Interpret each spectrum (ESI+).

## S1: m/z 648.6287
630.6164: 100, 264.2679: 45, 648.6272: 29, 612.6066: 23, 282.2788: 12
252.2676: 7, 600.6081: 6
Fragments are those of a ceramide. Mass fits Cer 18:1;O2/24:1, C42H81NO3, as [M+H]+. Retention 506 s.
Peaks: 252.2676: C17H34N+ | 264.2679: C18H34N+ | 282.2788: C18H36NO+ | 600.6081: C41H78NO+ loss of CH4O2 | 612.6066: C42H78NO+ loss of 2 H2O | 630.6164: C42H80NO2+ loss of H2O | 648.6272: precursor

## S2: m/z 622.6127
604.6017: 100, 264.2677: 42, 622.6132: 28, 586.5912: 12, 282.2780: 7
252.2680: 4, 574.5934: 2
ceramide; Cer 18:1;O2/22:0; C40H79NO3; [M+H]+. Retention 507 s.
Peaks: 252.2680: C17H34N+ | 264.2677: C18H34N+ | 282.2780: C18H36NO+ | 586.5912: C40H76NO+ loss of 2 H2O | 604.6017: C40H78NO2+ loss of H2O | 622.6132: precursor

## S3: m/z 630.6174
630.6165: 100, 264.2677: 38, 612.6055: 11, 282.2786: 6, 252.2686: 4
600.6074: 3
Composition C42H80NO2+; not identified further. Confidence 1.00. Retention 507 s.
Peaks: 252.2686: C17H34N+ | 264.2677: C18H34N+ | 282.2786: C18H36NO+ | 600.6074: C41H78NO+ loss of CH2O | 612.6055: C42H78NO+ loss of H2O | 630.6165: precursor

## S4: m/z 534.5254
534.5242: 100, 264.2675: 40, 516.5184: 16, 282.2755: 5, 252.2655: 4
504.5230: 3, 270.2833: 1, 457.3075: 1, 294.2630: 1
ceramide; Cer 18:1;O2/17:0; C35H69NO3; [M+H-H2O]+. Retention 510 s.
Peaks: 264.2675: C18H34N+ | 534.5242: precursor

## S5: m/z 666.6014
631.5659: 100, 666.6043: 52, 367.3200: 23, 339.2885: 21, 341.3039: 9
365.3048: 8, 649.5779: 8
[M+NH4]+ of DG 38:2, C41H76O5 (rule-based lipid annotation). Retention 510 s.
Peaks: 339.2885: C21H39O3+ | 341.3039: C21H41O3+ | 365.3048: C23H41O3+ | 367.3200: C23H43O3+ | 631.5659: C41H75O4+ loss of H2O + NH3 | 649.5779: C41H77O5+ loss of NH3 | 666.6043: precursor

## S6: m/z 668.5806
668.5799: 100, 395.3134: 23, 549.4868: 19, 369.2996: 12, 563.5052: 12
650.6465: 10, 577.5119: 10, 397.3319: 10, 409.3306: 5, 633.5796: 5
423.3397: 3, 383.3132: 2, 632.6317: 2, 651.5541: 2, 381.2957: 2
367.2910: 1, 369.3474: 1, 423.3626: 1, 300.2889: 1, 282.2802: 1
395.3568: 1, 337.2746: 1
Composition C40H78NO6+; not identified further. Confidence 0.94. Retention 516 s.
Peaks: 369.2996: C22H41O4+ | 383.3132: C23H43O4+ | 395.3134: C24H43O4+ | 397.3319: C24H45O4+ | 409.3306: C25H45O4+ | 549.4868: C35H65O4+ | 651.5541: C40H75O6+ loss of NH3 | 668.5799: precursor

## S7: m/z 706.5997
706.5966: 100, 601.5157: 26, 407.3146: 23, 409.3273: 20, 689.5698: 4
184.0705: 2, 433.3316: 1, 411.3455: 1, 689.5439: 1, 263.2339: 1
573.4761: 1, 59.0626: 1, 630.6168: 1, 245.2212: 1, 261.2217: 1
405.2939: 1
Ion C43H80NO6+, likely [M+NH4]+ of C43H76O6; structure open. Likely class: Glycerolipids. Confidence 0.99. Retention 516 s.
Peaks: 407.3146: C25H43O4+ | 411.3455: C25H47O4+ | 433.3316: C27H45O4+ | 601.5157: C39H69O4+ | 689.5698: C43H77O6+ loss of NH3 | 706.5966: precursor

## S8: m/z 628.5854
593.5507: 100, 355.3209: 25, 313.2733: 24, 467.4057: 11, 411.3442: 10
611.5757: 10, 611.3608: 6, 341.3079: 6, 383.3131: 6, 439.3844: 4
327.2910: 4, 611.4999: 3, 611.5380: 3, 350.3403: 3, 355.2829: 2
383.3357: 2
Fragments are those of a diacylglycerol. Mass fits DG 16:0_19:0, C38H74O5, as [M+NH4]+. Retention 517 s.
Peaks: 313.2733: C19H37O3+ | 355.3209: C22H43O3+ | 593.5507: C38H73O4+ loss of H2O + NH3

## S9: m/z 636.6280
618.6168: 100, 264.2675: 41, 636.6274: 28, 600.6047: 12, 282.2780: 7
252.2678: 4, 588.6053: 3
Lipid: Cer 18:1;O2/23:0 (C41H81NO3, [M+H]+). Retention 520 s.
Peaks: 264.2675: C18H34N+ | 282.2780: C18H36NO+ | 600.6047: C41H78NO+ loss of 2 H2O | 618.6168: C41H80NO2+ loss of H2O | 636.6274: precursor

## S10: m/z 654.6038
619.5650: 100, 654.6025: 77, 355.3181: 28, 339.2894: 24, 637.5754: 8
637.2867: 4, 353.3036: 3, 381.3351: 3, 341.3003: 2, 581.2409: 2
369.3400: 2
Fragments are those of a diacylglycerol. Mass fits DG 18:1_19:0, C40H76O5, as [M+NH4]+. Retention 520 s.
Peaks: 339.2894: C21H39O3+ | 355.3181: C22H43O3+ | 619.5650: C40H75O4+ loss of H2O + NH3 | 637.5754: C40H77O5+ loss of NH3 | 654.6025: precursor

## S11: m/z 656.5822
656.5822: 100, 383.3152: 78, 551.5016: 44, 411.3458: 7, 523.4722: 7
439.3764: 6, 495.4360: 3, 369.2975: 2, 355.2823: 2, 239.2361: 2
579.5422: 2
triacylglycerol; TG 36:0; C39H74O6; [M+NH4]+. Sum composition; the individual chains are not resolved. Retention 524 s.
Peaks: 383.3152: C23H43O4+ | 411.3458: C25H47O4+ | 439.3764: C27H51O4+ | 523.4722: C33H63O4+ | 551.5016: C35H67O4+ | 656.5822: precursor

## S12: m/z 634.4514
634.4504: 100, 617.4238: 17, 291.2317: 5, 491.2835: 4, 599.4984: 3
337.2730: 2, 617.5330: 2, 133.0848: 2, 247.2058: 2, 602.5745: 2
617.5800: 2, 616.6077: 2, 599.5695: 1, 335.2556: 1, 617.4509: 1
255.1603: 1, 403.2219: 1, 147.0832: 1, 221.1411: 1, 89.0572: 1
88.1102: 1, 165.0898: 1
Nonoxynol-9, CCCCCCCCCc1ccc(OCCOCCOCCOCCOCCOCCOCCOCCOCCO)cc1 or a close isomer (C33H60O10, [M+NH4]+). Likely class: Phenol ethers. Confidence 0.93. Retention 526 s.
Peaks: 133.0848: C6H13O3+ | 247.2058: C17H27O+ | 291.2317: C19H31O2+ | 335.2556: C21H35O3+ | 337.2730: C21H37O3+ | 491.2835: C24H43O10+ | 617.4238: C33H61O10+ loss of NH3 | 634.4504: precursor
Possible structures for C33H60O10 [M+NH4]+ (probability): Nonoxynol-9, CCCCCCCCCc1ccc(OCCOCCOCCOCCOCCOCCOCCOCCOCCO)cc1 0.31 | CCC(C)CCC(CC)c1ccc(OCCOCCOCCOCCOCCOCCOCCOCCOCCO)cc1 0.07 | CCC(C)CC(C)(CC)c1ccc(OCCOCCOCCOCCOCCOCCOCCOCCOCCO)cc1 0.06 | CCCCCCC(C)(C)c1ccc(OCCOCCOCCOCCOCCOCCOCCOCCOCCO)cc1 0.04 | not listed 0.52

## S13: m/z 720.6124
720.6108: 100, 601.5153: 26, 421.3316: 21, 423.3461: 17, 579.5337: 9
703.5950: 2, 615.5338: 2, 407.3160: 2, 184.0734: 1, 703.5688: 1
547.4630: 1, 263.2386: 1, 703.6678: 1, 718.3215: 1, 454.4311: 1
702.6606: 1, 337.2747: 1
Ion C44H82NO6+, likely [M+NH4]+ of C44H78O6; structure open. Confidence 0.96. Retention 526 s.
Peaks: 407.3160: C25H43O4+ | 421.3316: C26H45O4+ | 423.3461: C26H47O4+ | 579.5337: C37H71O4+ | 601.5153: C39H69O4+ | 615.5338: C40H71O4+ | 720.6108: precursor

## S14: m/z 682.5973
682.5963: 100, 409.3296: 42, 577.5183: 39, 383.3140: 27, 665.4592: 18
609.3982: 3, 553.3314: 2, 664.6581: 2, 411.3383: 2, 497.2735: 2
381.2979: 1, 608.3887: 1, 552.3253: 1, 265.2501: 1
Ion C41H80NO6+, likely [M+NH4]+ of C41H76O6; structure open. Confidence 0.99. Retention 531 s.
Peaks: 383.3140: C23H43O4+ | 409.3296: C25H45O4+ | 577.5183: C37H69O4+ | 682.5963: precursor

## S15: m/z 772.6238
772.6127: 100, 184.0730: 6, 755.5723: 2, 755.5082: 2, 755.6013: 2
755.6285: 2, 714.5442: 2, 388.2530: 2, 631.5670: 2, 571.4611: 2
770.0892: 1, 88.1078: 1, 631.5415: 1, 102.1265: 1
Lipid: PC O-36:2 (C44H86NO7P, [M+H]+). Retention 532 s.
Peaks: 102.1265: C6H16N+ | 184.0730: C5H15NO4P+ | 631.5415: C37H76O5P+ | 631.5670: C41H75O4+ | 714.5442: C40H77NO7P+ loss of C4H10 | 772.6127: precursor

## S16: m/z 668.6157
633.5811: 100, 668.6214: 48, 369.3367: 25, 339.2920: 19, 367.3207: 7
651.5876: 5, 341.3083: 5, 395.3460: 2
Ion C41H82NO5+, likely [M+NH4]+ of C41H78O5; structure open. Confidence 0.99. Retention 533 s.
Peaks: 339.2920: C24H37N+• | 367.3207: C23H43O3+ | 369.3367: C23H45O3+ | 633.5811: C41H77O4+ loss of H2O + NH3 | 651.5876: C41H79O5+ loss of NH3 | 668.6214: precursor

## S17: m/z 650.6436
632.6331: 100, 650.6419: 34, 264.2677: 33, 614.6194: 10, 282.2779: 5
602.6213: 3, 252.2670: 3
Cer 18:1;O2/24:0, C42H83NO3, [M+H]+; ceramide by its class-specific fragments. Retention 536 s.
Peaks: 264.2677: C18H34N+ | 282.2779: C18H36NO+ | 614.6194: C42H80NO+ loss of 2 H2O | 632.6331: C42H82NO2+ loss of H2O | 650.6419: precursor

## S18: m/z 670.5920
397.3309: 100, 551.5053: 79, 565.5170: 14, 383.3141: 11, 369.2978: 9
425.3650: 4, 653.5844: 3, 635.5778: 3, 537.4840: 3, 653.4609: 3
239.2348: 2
Composition C40H80NO6+; not identified further. Likely class: Glycerolipids. Confidence 0.98. Retention 538 s.
Peaks: 369.2978: C22H41O4+ | 383.3141: C23H43O4+ | 397.3309: C24H45O4+ | 565.5170: C36H69O4+

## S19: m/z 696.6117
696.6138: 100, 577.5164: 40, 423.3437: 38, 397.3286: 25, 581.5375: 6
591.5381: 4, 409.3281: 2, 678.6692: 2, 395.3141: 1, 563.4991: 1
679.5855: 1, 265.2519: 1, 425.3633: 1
Ion C42H82NO6+, likely [M+NH4]+ of C42H78O6; structure open. Confidence 0.98. Retention 541 s.
Peaks: 397.3286: C24H45O4+ | 409.3281: C25H45O4+ | 423.3437: C26H47O4+ | 577.5164: C37H69O4+ | 591.5381: C41H69NO+• | 696.6138: precursor

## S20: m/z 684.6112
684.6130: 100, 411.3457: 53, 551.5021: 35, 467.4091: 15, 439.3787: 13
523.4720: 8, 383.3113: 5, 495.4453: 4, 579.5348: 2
Level 3: TG 38:0 | C41H78O6 | [M+NH4]+. Retention 546 s.
Peaks: 411.3457: C25H47O4+ | 439.3787: C27H51O4+ | 467.4091: C29H55O4+ | 523.4720: C33H63O4+ | 551.5021: C35H67O4+ | 684.6130: precursor

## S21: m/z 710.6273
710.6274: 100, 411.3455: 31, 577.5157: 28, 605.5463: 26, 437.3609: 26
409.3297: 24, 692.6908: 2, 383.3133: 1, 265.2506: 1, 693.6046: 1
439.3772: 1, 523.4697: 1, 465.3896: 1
Level 3: TG 40:1 | C43H80O6 | [M+NH4]+. Retention 553 s.
Peaks: 409.3297: C25H45O4+ | 411.3455: C25H47O4+ | 437.3609: C27H49O4+ | 577.5157: C37H69O4+ | 605.5463: C39H73O4+ | 710.6274: precursor

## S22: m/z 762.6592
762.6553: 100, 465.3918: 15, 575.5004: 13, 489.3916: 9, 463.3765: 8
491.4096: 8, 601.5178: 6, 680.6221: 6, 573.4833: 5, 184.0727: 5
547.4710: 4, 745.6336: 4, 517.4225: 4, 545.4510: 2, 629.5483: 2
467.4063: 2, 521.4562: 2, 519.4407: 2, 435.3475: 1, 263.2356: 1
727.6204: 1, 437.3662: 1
Lipid: TG 44:3 (C47H84O6, [M+NH4]+). Retention 557 s.
Peaks: 263.2356: C18H31O+ | 435.3475: C27H47O4+ | 463.3765: C29H51O4+ | 465.3918: C29H53O4+ | 467.4063: C29H55O4+ | 489.3916: C31H53O4+ | 491.4096: C31H55O4+ | 517.4225: C33H57O4+ | 519.4407: C33H59O4+ | 521.4562: C33H61O4+ | 547.4710: C35H63O4+ | 573.4833: C37H65O4+ | 575.5004: C37H67O4+ | 601.5178: C39H69O4+ | 629.5483: C41H73O4+ | 727.6204: C47H83O5+ loss of H2O + NH3 | 745.6336: C47H85O6+ loss of NH3 | 762.6553: precursor

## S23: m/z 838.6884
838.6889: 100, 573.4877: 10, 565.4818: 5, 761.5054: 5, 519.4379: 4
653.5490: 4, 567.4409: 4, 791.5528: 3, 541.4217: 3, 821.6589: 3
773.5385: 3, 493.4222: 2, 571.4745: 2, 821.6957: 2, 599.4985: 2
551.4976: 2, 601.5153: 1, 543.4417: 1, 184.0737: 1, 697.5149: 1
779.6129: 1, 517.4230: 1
Lipid: TG 50:7 (C53H88O6, [M+NH4]+). Retention 562 s.
Peaks: 493.4222: C31H57O4+ | 517.4230: C33H57O4+ | 519.4379: C33H59O4+ | 541.4217: C35H57O4+ | 543.4417: C35H59O4+ | 565.4818: C35H65O5+ | 567.4409: C37H59O4+ | 573.4877: C37H65O4+ | 599.4985: C39H67O4+ | 601.5153: C39H69O4+ | 653.5490: C43H73O4+ | 779.6129: C50H83O6+ loss of C3H9N | 821.6589: C53H89O6+ loss of NH3 | 838.6889: precursor

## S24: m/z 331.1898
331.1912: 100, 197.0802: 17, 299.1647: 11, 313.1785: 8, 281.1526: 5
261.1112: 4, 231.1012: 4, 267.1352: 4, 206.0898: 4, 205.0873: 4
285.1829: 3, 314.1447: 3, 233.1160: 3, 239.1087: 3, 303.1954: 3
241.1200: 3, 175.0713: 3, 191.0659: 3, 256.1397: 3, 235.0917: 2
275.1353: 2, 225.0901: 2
Composition C20H27O4+; not identified further. Confidence 0.99. Retention 566 s.
Peaks: 197.0802: C10H13O4+ | 231.1012: C14H15O3+ | 233.1160: C14H17O3+ loss of C6H10O | 261.1112: C15H17O4+ loss of C5H10 | 281.1526: C19H21O2+ loss of CH6O2 | 285.1829: C19H25O2+ loss of CH2O2 | 299.1647: C19H23O3+ loss of CH4O | 303.1954: C19H27O3+ loss of CO | 313.1785: C20H25O3+ loss of H2O | 331.1912: precursor

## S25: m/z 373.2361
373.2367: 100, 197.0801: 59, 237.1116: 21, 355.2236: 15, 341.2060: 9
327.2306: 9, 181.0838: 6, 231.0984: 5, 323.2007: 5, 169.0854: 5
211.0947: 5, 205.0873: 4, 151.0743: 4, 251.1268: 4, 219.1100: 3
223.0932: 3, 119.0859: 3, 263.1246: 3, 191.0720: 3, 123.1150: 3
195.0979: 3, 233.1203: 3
Composition C23H33O4+; not identified further. Confidence 0.98. Retention 566 s.
Peaks: 119.0859: C9H11+ | 151.0743: C9H11O2+ | 169.0854: C9H13O3+ | 197.0801: C10H13O4+ | 211.0947: C11H15O4+ | 237.1116: C13H17O4+ | 251.1268: C14H19O4+ | 323.2007: C22H27O2+ loss of CH6O2 | 327.2306: C22H31O2+ loss of CH2O2 | 355.2236: C23H31O3+ loss of H2O | 373.2367: precursor
Possible structures for C23H32O4 [M+H]+ (probability): Metachromin T, COc1cc(OC)c2c(c1O)C=CC(C)(CCC1(C)CCC=C(C)C1C)O2 0.05 | CC=C(CC1=C(C)C(=O)C(OC)=C(OC)C1=O)CC(C)(C)CC=C1CC1C 0.04 | COC1=CC(=O)C(OC)=C(CC2(C)C(C)CCC3(C)C(C)=CCCC32)C1=O 0.03 | not listed 0.88

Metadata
Method: positive mode
Run type: pooled QC
Data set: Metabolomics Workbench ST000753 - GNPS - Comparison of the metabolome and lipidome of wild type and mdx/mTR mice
Keywords: Metabolomics Workbench, ST000753, MS analysis
Repository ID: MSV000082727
